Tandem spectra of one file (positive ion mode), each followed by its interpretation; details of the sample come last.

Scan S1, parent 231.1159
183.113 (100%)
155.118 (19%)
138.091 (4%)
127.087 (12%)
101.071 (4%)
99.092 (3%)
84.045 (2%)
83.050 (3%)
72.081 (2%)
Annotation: Ion formula C10H19N2O2S+; adduct and structure open. Retention 2.3 min.
Peak assignments: 183.113 C9H15N2O2+ loss of CH4S; 155.118 C8H15N2O+ loss of C2H4OS; 138.091 C8H12NO+ loss of C2H7NOS; 127.087 C6H11N2O+; 101.071 C4H9N2O+

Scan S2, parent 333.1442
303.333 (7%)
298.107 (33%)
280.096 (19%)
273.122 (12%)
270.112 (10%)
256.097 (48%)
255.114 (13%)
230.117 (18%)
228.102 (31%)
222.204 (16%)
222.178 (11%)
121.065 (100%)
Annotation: Best ion formula, uncertain: C17H21N2O5+. Retention 2.4 min.
Peak assignments: 298.107 C17H16NO4+ loss of H2O + NH3; 280.096 C17H14NO3+ loss of 2 H2O + NH3; 270.112 C16H16NO3+ loss of CH5NO2; 256.097 C15H14NO3+ loss of C2H7NO2; 255.114 C15H15N2O2+ loss of C2H6O3; 230.117 C14H16NO2+; 228.102 C14H14NO2+; 121.065 C8H9O+

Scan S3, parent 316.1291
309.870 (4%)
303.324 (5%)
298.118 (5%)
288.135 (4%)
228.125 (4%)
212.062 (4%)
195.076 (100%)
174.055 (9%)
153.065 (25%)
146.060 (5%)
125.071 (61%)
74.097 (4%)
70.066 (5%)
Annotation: C16H18N3O4+; most likely C16H17N3O4 as [M+H]+. No structure assigned. Retention 2.4 min.
Peak assignments: 298.118 C16H16N3O3+ loss of H2O; 195.076 C9H11N2O3+; 174.055 C10H8NO2+; 153.065 C7H9N2O2+; 146.060 C9H8NO+; 125.071 C6H9N2O+; 70.066 C4H8N+
Candidates for C16H17N3O4 [M+H]+, with the chance of each: Asperochramide D, O=C1NC(CC2(O)C(=O)Nc3ccccc32)C(=O)N2CCCC12: 8%; O=CNc1ccccc1C(=O)CC1NC(=O)C2CCCN2C1=O (in silico): 4%; none of these: 88%

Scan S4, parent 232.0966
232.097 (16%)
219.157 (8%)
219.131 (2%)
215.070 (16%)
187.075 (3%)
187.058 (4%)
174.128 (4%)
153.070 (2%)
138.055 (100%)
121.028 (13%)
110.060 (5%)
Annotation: Ion formula C13H14NO3+; adduct and structure open. Retention 2.4 min.
Peak assignments: 232.097 C13H14NO3+ (precursor); 215.070 C13H11O3+ loss of NH3; 138.055 C7H8NO2+ loss of C6H6O; 121.028 C7H5O2+; 110.060 C6H8NO+

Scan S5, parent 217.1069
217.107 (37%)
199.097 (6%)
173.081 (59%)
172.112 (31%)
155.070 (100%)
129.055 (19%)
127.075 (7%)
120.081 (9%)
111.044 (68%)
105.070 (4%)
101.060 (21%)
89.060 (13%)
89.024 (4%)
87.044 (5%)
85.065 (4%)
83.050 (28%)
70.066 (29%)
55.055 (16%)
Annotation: Level 4: C10H17O5+. Retention 2.5 min.
Peak assignments: 217.107 C10H17O5+ (precursor); 199.097 C10H15O4+ loss of H2O; 173.081 C8H13O4+ loss of C2H4O; 155.070 C8H11O3+ loss of C2H6O2; 129.055 C6H9O3+ loss of C4H8O2; 127.075 C7H11O2+ loss of C3H6O3; 111.044 C6H7O2+; 101.060 C5H9O2+; 89.060 C4H9O2+; 89.024 C3H5O3+; 87.044 C4H7O2+; 85.065 C5H9O+; 83.050 C5H7O+; 55.055 C4H7+

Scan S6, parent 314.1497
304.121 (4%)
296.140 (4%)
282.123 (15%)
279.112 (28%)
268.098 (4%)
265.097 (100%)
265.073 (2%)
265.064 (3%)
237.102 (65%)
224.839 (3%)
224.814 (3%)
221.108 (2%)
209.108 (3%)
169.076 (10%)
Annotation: Best ion formula, uncertain: C17H20N3O3+. Retention 2.5 min.
Peak assignments: 282.123 C16H16N3O2+ loss of CH4O; 279.112 C17H15N2O2+ loss of H2O + NH3; 265.097 C16H13N2O2+ loss of CH7NO; 237.102 C15H13N2O+ loss of C2H7NO2; 169.076 C11H9N2+

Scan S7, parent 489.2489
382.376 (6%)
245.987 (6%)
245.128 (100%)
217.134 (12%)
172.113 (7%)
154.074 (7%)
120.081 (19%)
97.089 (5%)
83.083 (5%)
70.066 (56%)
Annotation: Ion formula C28H33N4O4+; adduct and structure open. Class: Carboxylic acids and derivatives. Retention 2.5 min.
Peak assignments: 245.128 C14H17N2O2+; 217.134 C13H17N2O+; 172.113 C12H14N+; 120.081 C8H10N+; 70.066 C4H8N+

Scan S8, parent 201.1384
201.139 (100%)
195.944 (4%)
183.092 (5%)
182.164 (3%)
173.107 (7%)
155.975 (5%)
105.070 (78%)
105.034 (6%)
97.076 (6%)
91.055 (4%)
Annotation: Ion formula C13H17N2+; adduct and structure open. Retention 2.6 min.
Peak assignments: 201.139 C13H17N2+ (precursor); 173.107 C11H13N2+ loss of C2H4; 105.070 C8H9+ loss of C5H8N2; 97.076 C5H9N2+; 91.055 C7H7+

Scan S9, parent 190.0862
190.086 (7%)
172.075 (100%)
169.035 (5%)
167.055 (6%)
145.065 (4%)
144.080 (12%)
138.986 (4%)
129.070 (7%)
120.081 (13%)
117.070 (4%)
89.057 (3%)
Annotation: C11H12NO2+; most likely C11H11NO2 as [M+H]+. No structure assigned. Retention 2.6 min.
Peak assignments: 190.086 C11H12NO2+ (precursor); 172.075 C11H10NO+ loss of H2O; 144.080 C10H10N+ loss of CH2O2; 129.070 C10H9+ loss of CH3NO2; 120.081 C8H10N+ loss of C3H2O2

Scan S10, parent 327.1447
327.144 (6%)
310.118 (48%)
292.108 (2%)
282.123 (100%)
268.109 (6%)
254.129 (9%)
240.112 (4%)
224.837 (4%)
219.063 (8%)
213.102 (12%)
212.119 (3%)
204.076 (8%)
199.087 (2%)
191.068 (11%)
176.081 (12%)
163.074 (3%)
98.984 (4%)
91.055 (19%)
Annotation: C17H19N4O3+; most likely C17H18N4O3 as [M+H]+. No structure assigned. Retention 2.6 min.
Peak assignments: 327.144 C17H19N4O3+ (precursor); 310.118 C17H16N3O3+ loss of NH3; 282.123 C16H16N3O2+ loss of CH3NO; 268.109 C15H14N3O2+ loss of C2H5NO; 254.129 C15H16N3O+ loss of C2H3NO2; 213.102 C13H13N2O+; 204.076 C10H10N3O2+; 191.068 C9H9N3O2+•; 176.081 C9H10N3O+; 91.055 C7H7+

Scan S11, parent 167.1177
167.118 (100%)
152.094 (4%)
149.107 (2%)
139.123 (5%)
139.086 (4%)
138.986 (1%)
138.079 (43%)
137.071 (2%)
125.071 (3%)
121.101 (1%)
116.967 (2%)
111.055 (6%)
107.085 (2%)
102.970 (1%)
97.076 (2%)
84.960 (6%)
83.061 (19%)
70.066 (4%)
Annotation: C9H15N2O+; most likely C9H14N2O as [M+H]+. No structure assigned. Retention 2.6 min.
Peak assignments: 167.118 C9H15N2O+ (precursor); 149.107 C9H13N2+ loss of H2O; 139.123 C8H15N2+ loss of CO; 139.086 C7H11N2O+ loss of C2H4; 138.079 C7H10N2O+•; 137.071 C7H9N2O+ loss of C2H6; 125.071 C6H9N2O+ loss of C3H6; 111.055 C5H7N2O+ loss of C4H8; 107.085 C8H11+ loss of CH4N2O; 97.076 C5H9N2+ loss of C4H6O; 83.061 C4H7N2+ loss of C5H8O; 70.066 C4H8N+ loss of C5H7NO
Candidates for C9H14N2O [M+H]+, with the chance of each: CCC(C)c1nccnc1OC: 25%; CCC(C)c1cnc(C)c(O)n1 (in silico): 3%; CCC(C)c1ncc(C)[nH]c1=O (in silico): 3%; none of these: 69%

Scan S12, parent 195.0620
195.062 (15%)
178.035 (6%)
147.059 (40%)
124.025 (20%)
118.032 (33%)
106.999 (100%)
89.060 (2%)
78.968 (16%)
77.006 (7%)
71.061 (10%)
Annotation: Ion formula C6H15N2OS2+; adduct and structure open. Retention 2.7 min.
Peak assignments: 195.062 C6H15N2OS2+ (precursor); 178.035 C6H12NOS2+ loss of NH3; 147.059 C5H11N2OS+ loss of CH4S; 124.025 C3H10NS2+ loss of C3H5NO; 118.032 C4H8NOS+ loss of C2H7NS; 106.999 C3H7S2+ loss of C3H8N2O; 78.968 CH3S2+; 77.006 C2H5OS+; 71.061 C3H7N2+

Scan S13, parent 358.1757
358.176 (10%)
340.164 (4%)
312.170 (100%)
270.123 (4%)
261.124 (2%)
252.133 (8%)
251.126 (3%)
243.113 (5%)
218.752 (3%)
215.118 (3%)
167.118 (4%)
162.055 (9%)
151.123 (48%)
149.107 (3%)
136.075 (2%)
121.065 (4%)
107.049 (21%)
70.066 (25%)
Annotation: Ion formula C19H24N3O4+; adduct and structure open. Retention 2.7 min.
Peak assignments: 358.176 C19H24N3O4+ (precursor); 312.170 C18H22N3O2+ loss of CH2O2; 243.113 C14H15N2O2+; 167.118 C9H15N2O+; 162.055 C9H8NO2+; 151.123 C9H15N2+; 107.049 C7H7O+; 70.066 C4H8N+

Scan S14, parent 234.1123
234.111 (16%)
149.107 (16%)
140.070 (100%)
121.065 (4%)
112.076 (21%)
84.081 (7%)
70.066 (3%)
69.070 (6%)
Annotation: C13H16NO3+; most likely C13H15NO3 as [M+H]+. No structure assigned. Retention 2.7 min.
Peak assignments: 234.111 C13H16NO3+ (precursor); 140.070 C7H10NO2+ loss of C6H6O; 112.076 C6H10NO+; 84.081 C5H10N+; 69.070 C5H9+
Candidates for C13H15NO3 [M+H]+, with the chance of each: 1-(2-phenoxyethyl)piperidine-2,6-dione, O=C1CCCC(=O)N1CCOc1ccccc1: 17%; none of these: 83%

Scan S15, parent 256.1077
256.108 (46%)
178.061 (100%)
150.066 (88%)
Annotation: C14H14N3O2+; most likely C14H13N3O2 as [M+H]+. No structure assigned. Retention 2.7 min.
Peak assignments: 256.108 C14H14N3O2+ (precursor); 178.061 C8H8N3O2+ loss of C6H6; 150.066 C7H8N3O+

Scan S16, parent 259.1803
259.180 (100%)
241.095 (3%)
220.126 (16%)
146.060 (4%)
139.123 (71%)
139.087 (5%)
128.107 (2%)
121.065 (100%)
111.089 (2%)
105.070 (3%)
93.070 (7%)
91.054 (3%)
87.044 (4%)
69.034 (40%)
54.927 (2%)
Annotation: Ion formula C16H23N2O+; adduct and structure open. Retention 2.7 min.
Peak assignments: 259.180 C16H23N2O+ (precursor); 139.123 C8H15N2+; 139.087 C7H11N2O+; 121.065 C8H9O+; 93.070 C7H9+; 69.034 C4H5O+

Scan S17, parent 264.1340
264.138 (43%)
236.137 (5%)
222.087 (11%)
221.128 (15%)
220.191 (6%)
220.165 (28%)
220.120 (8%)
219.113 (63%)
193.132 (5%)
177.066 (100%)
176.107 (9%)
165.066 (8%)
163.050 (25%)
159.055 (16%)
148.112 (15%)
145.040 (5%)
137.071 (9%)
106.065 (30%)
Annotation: Best ion formula, uncertain: C13H18N3O3+. Retention 2.8 min.
Peak assignments: 222.087 C10H12N3O3+ loss of C3H6; 221.128 C12H17N2O2+ loss of HNCO; 219.113 C12H15N2O2+ loss of CH3NO; 177.066 C9H9N2O2+ loss of C4H9NO; 176.107 C11H14NO+ loss of C2H4N2O2; 165.066 C8H9N2O2+ loss of C5H9NO; 163.050 C8H7N2O2+; 159.055 C9H7N2O+; 148.112 C10H14N+; 145.040 C8H5N2O+; 137.071 C7H9N2O+; 106.065 C7H8N+

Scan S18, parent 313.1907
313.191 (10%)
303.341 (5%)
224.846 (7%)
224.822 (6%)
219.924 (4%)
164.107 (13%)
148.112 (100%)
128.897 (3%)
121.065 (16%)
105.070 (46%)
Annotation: Ion formula C19H25N2O2+; adduct and structure open. Class: Carboxylic acids and derivatives. Retention 2.8 min.
Peak assignments: 313.191 C19H25N2O2+ (precursor); 164.107 C10H14NO+; 148.112 C10H14N+; 121.065 C8H9O+; 105.070 C8H9+

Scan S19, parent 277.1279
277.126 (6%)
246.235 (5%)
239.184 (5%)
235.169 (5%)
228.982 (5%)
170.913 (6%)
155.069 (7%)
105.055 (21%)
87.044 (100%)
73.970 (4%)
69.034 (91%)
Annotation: C12H21O7+; most likely C12H20O7 as [M+H]+. No structure assigned. Class: Carboxylic acids and derivatives. Retention 2.8 min.
Peak assignments: 277.126 C12H21O7+ (precursor); 155.069 C8H11O3+; 105.055 C4H9O3+; 87.044 C4H7O2+; 69.034 C4H5O+
Candidates for C12H20O7 [M+H]+, with the chance of each: 3R-[3R-(3R-Hydroxybutyryloxy)-butyryloxy)buteric acid, CC(O)CC(=O)OC(C)CC(=O)OC(C)CC(=O)O: 61%; none of these: 39%

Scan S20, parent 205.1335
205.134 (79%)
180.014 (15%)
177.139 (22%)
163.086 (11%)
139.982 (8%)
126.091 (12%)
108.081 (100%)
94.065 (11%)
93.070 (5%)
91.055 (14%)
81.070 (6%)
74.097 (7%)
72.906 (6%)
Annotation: Ion formula C12H17N2O+; adduct and structure open. Retention 2.9 min.
Peak assignments: 205.134 C12H17N2O+ (precursor); 177.139 C11H17N2+ loss of CO; 163.086 C9H11N2O+ loss of C3H6; 126.091 C7H12NO+ loss of C5H5N; 108.081 C7H10N+ loss of C5H7NO; 94.065 C6H8N+; 93.070 C7H9+; 91.055 C7H7+; 81.070 C6H9+; 74.097 C4H12N+

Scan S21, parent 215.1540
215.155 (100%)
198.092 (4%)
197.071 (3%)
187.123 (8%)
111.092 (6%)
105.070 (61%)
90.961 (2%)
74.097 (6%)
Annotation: Ion formula C14H19N2+; adduct and structure open. Retention 2.9 min.
Peak assignments: 215.155 C14H19N2+ (precursor); 187.123 C12H15N2+ loss of C2H4; 111.092 C6H11N2+; 105.070 C8H9+; 74.097 C4H12N+

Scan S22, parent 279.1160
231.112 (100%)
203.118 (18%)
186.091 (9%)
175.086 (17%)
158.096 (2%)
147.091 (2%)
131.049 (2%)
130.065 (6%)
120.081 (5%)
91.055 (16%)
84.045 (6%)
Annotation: C14H19N2O2S+; most likely C14H18N2O2S as [M+H]+. No structure assigned. Class: Carboxylic acids and derivatives. Retention 2.9 min.
Peak assignments: 231.112 C13H15N2O2+ loss of CH4S; 203.118 C12H15N2O+ loss of C2H4OS; 186.091 C12H12NO+ loss of C2H7NOS; 175.086 C10H11N2O+; 130.065 C9H8N+; 120.081 C8H10N+; 91.055 C7H7+; 84.045 C4H6NO+
Candidates for C14H18N2O2S [M+H]+, with the chance of each: 3-benzyl-6-(2-methylsulfanylethyl)piperazine-2,5-dione, CSCCC1NC(=O)C(Cc2ccccc2)NC1=O (in silico): 21%; none of these: 79%

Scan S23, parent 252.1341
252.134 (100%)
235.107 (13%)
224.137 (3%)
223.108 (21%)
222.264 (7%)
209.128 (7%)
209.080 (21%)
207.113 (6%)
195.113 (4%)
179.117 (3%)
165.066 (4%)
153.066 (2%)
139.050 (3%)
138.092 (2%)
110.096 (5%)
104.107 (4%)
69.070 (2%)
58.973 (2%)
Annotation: C12H18N3O3+; most likely C12H17N3O3 as [M+H]+. No structure assigned. Retention 2.9 min.
Peak assignments: 252.134 C12H18N3O3+ (precursor); 235.107 C12H15N2O3+ loss of NH3; 223.108 C11H15N2O3+ loss of CH3N; 209.128 C11H17N2O2+ loss of HNCO; 209.080 C9H11N3O3+•; 207.113 C11H15N2O2+ loss of CH3NO; 195.113 C10H15N2O2+ loss of C2H3NO; 179.117 C10H15N2O+ loss of C2H3NO2; 165.066 C8H9N2O2+ loss of C4H9NO; 153.066 C7H9N2O2+ loss of C5H9NO; 139.050 C6H7N2O2+; 138.092 C8H12NO+; 110.096 C7H12N+; 104.107 C5H14NO+; 69.070 C5H9+

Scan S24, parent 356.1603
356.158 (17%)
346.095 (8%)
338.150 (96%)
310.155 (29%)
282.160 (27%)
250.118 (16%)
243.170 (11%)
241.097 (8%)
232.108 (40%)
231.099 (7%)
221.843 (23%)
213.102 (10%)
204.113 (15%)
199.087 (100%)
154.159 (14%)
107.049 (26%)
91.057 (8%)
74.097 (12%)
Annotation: C19H22N3O4+; most likely C19H21N3O4 as [M+H]+. No structure assigned. Retention 3.0 min.
Peak assignments: 356.158 C19H22N3O4+ (precursor); 338.150 C19H20N3O3+ loss of H2O; 310.155 C18H20N3O2+ loss of CH2O2; 282.160 C17H20N3O+ loss of C2H2O3; 241.097 C14H13N2O2+; 232.108 C12H14N3O2+; 213.102 C13H13N2O+; 204.113 C11H14N3O+; 199.087 C12H11N2O+; 107.049 C7H7O+; 74.097 C4H12N+

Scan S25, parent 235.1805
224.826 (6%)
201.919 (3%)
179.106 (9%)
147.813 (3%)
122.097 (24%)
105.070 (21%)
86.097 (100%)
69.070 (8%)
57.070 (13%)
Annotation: C14H23N2O+; most likely C14H22N2O as [M+H]+. No structure assigned. Retention 3.0 min.
Peak assignments: 122.097 C8H12N+; 105.070 C8H9+; 86.097 C5H12N+; 69.070 C5H9+; 57.070 C4H9+

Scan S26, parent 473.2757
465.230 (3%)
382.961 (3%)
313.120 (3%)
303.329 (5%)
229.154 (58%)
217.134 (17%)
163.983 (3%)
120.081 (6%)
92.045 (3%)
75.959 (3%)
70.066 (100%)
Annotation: C25H37N4O5+; most likely C25H36N4O5 as [M+H]+. No structure assigned. Class: Polypeptides. Retention 3.0 min.
Peak assignments: 229.154 C11H21N2O3+; 217.134 C13H17N2O+; 120.081 C8H10N+; 70.066 C4H8N+
Candidates for C25H36N4O5 [M+H]+, with the chance of each: CCC(C)C(NC(=O)C1CCCN1C(=O)C(Cc1ccccc1)NC(=O)C1CCCN1)C(=O)O (in silico): 16%; CC(C)CC(NC(=O)C1CCCN1C(=O)C(Cc1ccccc1)NC(=O)C1CCCN1)C(=O)O (in silico): 5%; none of these: 79%

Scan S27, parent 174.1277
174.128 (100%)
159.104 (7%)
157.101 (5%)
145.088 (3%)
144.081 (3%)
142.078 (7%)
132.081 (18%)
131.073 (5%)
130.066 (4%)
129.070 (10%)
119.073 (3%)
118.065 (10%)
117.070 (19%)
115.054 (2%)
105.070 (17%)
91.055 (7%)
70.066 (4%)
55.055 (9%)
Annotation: Ion formula C12H16N+; adduct and structure open. Retention 3.0 min.
Peak assignments: 174.128 C12H16N+ (precursor); 159.104 C11H13N+•; 157.101 C12H13+ loss of NH3; 145.088 C10H11N+•; 144.081 C10H10N+ loss of C2H6; 142.078 C11H10+•; 132.081 C9H10N+ loss of C3H6; 131.073 C9H9N+•; 130.066 C9H8N+ loss of C3H8; 129.070 C10H9+ loss of C2H7N; 118.065 C8H8N+ loss of C4H8; 117.070 C9H9+ loss of C3H7N; 115.054 C9H7+ loss of C3H9N; 105.070 C8H9+ loss of C4H7N; 91.055 C7H7+ loss of C5H9N; 70.066 C4H8N+; 55.055 C4H7+

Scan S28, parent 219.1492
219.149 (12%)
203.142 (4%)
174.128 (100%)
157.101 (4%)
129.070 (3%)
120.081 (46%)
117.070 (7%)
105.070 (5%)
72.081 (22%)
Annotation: Ion formula C13H19N2O+; adduct and structure open. Class: Carboxylic acids and derivatives. Retention 3.0 min.
Peak assignments: 219.149 C13H19N2O+ (precursor); 174.128 C12H16N+ loss of CH3NO; 120.081 C8H10N+ loss of C5H9NO; 117.070 C9H9+; 105.070 C8H9+; 72.081 C4H10N+
Candidates, with the chance of each: 3-benzyl-6,6-dimethylpiperazin-2-one, CC1(C)CNC(Cc2ccccc2)C(=O)N1 as [M+H]+: 15%; 2-[(2-hydroxy-2-phenylethyl)amino]-3-methylbutanamide, CC(C)C(NCC(O)c1ccccc1)C(N)=O as [M+H-H2O]+: 4%; none of these: 81%

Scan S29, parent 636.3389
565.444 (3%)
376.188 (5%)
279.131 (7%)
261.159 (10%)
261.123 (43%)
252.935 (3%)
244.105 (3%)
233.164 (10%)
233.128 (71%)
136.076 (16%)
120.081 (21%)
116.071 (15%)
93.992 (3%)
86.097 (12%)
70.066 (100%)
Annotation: C34H46N5O7+; most likely C34H45N5O7 as [M+H]+. No structure assigned. Retention 3.0 min.
Peak assignments: 261.123 C14H17N2O3+; 233.164 C14H21N2O+; 233.128 C13H17N2O2+; 136.076 C8H10NO+; 120.081 C8H10N+; 116.071 C5H10NO2+; 86.097 C5H12N+; 70.066 C4H8N+
Candidates for C34H45N5O7 [M+H]+, with the chance of each: CCC(C)C(NC(=O)C(N)Cc1ccccc1)C(=O)N1CCCC1C(=O)NC(Cc1ccc(O)cc1)C(=O)N1CCCC1C(=O)O (in silico): 7%; CC(C)CC(NC(=O)C(N)Cc1ccccc1)C(=O)N1CCCC1C(=O)NC(Cc1ccc(O)cc1)C(=O)N1CCCC1C(=O)O (in silico): 3%; none of these: 90%

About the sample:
Organism: Escherichia coli
Mass spectrometer: Q Exactive HF
Preparation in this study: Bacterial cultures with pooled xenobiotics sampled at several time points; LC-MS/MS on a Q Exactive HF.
Time: time point 0
Method: Q Exactive HF
Project: 20220524 ChemProp2 Xenobiotic Metabolism Experiment 2
